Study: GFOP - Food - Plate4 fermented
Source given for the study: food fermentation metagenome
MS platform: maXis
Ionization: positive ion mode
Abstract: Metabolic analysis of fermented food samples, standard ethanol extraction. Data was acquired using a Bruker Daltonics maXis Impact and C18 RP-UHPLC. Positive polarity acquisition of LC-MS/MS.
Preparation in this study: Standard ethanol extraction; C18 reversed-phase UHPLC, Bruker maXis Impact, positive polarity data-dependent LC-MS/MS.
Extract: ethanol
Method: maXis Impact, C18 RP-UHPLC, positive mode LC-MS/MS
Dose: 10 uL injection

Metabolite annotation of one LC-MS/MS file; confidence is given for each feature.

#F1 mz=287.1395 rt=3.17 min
strong (>30%): 208.0997 [C14H12N2+•] 209.1069 [C14H13N2+ (loss of C2H6O3)] 251.1183 [C16H15N2O+ (loss of 2 H2O)] 269.1294 [C16H17N2O2+ (loss of H2O)]
medium (5-30%): 182.0840 [C12H10N2+•] 183.0876 193.0756 [C13H9N2+ (loss of C3H10O3)] 206.0850 [C14H10N2+•] 207.0891 [C11H13NO3+•] 220.1008 223.1232 [C15H15N2+ (loss of CH2O2 + H2O)] 233.1066 [C16H13N2+ (loss of 3 H2O)] 270.1333 287.1415 [precursor]
Identity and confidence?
Likely formula C16H18N2O3 ([M+H]+, ion C16H19N2O3+). Class: Harmala alkaloids. Confidence 1.00.
Ranked candidates for C16H18N2O3 [M+H]+: 5-(9H-pyrido[3,4-b]indol-1-yl)pentane-1,2,5-triol, OCC(O)CCC(O)c1nccc2c1[nH]c1ccccc12 (in silico), p=7%; CC(C(O)CO)C(O)c1nccc2c1[nH]c1ccccc12 (in silico), p=5%; OCC(O)C(O)CCc1nccc2c1[nH]c1ccccc12 (in silico), p=3%; other, p=85%

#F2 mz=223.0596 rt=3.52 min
strong (>30%): 121.0283 [C7H5O2+] 135.0435 [C8H7O2+ (loss of C3H4O3)] 205.0508 [C11H9O4+ (loss of H2O)]
medium (5-30%): 106.0424 107.0482 [C7H7O+] 121.0646 [C8H9O+] 134.0346 149.0597 [C9H9O2+ (loss of C2H2O3)] 206.0550
weak (<5%): 103.0541 [C8H7+] 105.0410
Annotation?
Likely formula C11H10O5 ([M+H]+, ion C11H11O5+). Confidence 0.98.

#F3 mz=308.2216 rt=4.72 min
strong (>30%): 290.2115 [C18H28NO2+ (loss of H2O)] 308.2219 [precursor]
medium (5-30%): 122.0598 [C7H8NO+] 136.0766 [C8H10NO+] 179.1295 180.1331 262.2202 291.2169
weak (<5%): 149.0121 292.2182
Identity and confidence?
Likely formula C18H29NO3 ([M+H]+, ion C18H30NO3+). Confidence 0.98.
Ranked candidates for C18H29NO3 [M+H]+: 1-hydroxy-12-(5-hydroxy-6-methylpyridin-2-yl)dodecan-6-one, Cc1nc(CCCCCCC(=O)CCCCCO)ccc1O, p=6%; 12-(4-hydroxyanilino)dodecanoic acid, O=C(O)CCCCCCCCCCCNc1ccc(O)cc1, p=4%; O=C(O)CC1(CN2CC3(CCCCC3)CC2=O)CCCCC1, p=3%; other, p=87%

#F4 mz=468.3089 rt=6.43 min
strong (>30%): 184.0744 [C5H15NO4P+]
medium (5-30%): 104.1090 125.0004 [C2H6O4P+] 185.0767 258.1075 285.2350 450.3016 468.3054 [precursor]
Identity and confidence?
Ion formula C22H47NO7P+; adduct and structure open. Class: Glycerophospholipids. Confidence 1.00.

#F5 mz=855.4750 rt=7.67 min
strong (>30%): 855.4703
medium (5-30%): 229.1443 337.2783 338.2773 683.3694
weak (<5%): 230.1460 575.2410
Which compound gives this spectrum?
No annotation.

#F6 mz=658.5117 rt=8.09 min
strong (>30%): 89.0603 [C4H9O2+] 133.0866 [C6H13O3+] 177.1143 [C11H15NO+•] 459.2788 [C20H43O11+]
medium (5-30%): 134.0844 178.1175 265.1604 [C19H21O+] 658.5102 [precursor]
Best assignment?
Ion formula C33H72NO11+; adduct and structure open. Class: Organooxygen compounds. Confidence 0.92.

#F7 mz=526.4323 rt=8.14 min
strong (>30%): 89.0607 133.0858 327.2024 [C14H31O8+]
medium (5-30%): 90.0623 134.0897 177.1118 239.1496 [C10H23O6+] 283.1675 328.2061 337.2041
Best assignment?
Likely formula C27H56O8 ([M+NH4]+, ion C27H60NO8+). Class: Organooxygen compounds. Confidence 0.97.
Ranked candidates for C27H56O8 [M+NH4]+: CCCCCCCCCCCCCOCCOCCOCCOCCOCCOCCOCCO, p=19%; CCCCCCCCCCCC(C)OCCOCCOCCOCCOCCOCCOCCO (in silico), p=10%; other, p=71%

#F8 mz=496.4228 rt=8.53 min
strong (>30%): 89.0594 133.0880 239.1478 [C10H23O6+] 283.1746 [C12H27O7+]
medium (5-30%): 177.1149 494.5696
Identity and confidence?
Ion formula C26H58NO7+; adduct and structure open. Class: Organooxygen compounds. Confidence 0.92.
